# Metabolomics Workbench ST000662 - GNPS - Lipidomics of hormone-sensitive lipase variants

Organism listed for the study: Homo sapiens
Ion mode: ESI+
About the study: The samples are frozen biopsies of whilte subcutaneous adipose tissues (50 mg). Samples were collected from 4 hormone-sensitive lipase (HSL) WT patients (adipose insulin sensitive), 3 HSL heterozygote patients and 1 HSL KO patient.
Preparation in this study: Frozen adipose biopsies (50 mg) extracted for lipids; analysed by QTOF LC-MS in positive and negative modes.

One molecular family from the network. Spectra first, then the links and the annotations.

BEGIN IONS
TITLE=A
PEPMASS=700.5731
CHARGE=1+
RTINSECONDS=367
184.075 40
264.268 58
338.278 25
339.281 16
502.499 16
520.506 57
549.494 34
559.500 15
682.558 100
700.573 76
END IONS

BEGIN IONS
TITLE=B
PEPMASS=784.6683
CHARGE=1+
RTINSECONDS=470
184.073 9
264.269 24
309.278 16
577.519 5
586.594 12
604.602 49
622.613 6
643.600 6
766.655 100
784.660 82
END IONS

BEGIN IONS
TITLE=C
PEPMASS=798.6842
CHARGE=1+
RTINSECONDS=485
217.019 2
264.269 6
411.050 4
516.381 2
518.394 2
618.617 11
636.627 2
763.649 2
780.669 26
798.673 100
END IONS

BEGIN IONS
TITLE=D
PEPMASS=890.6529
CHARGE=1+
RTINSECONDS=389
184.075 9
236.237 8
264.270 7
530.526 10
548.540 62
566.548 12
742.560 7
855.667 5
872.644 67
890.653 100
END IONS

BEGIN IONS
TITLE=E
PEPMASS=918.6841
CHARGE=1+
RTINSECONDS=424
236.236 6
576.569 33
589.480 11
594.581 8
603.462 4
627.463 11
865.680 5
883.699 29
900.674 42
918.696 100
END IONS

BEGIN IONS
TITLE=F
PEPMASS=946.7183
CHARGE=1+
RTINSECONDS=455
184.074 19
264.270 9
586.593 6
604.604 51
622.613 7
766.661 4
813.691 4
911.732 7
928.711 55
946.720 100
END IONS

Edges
B - A: 84.095 (+C6H12)
F - B: 162.050 (+C6H10O5)
C - B: 14.016 (+CH2)
F - D: 56.065 (+C4H8)
F - E: 28.034 (+C2H4)

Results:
A: Lipid: HexCer 18:1;O2/16:0 (C40H77NO8, [M+H]+). Double-bond positions are not determined.
B: Tentative: HexCer 18:1;O2/22:0 (C46H89NO8, [M+H]+). Double-bond positions are not determined.
F: [M+H]+ of C52H99NO13. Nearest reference: Hex2Cer 18:1;O2/22:0; the fit is partial.
C: C47H92NO8+; most likely C47H91NO8 as [M+H]+. No structure assigned.
D: C48H92NO13+; most likely C48H91NO13 as [M+H]+. No structure assigned. Class: Sphingolipids.
E: C50H96NO13+; most likely C50H95NO13 as [M+H]+. No structure assigned.
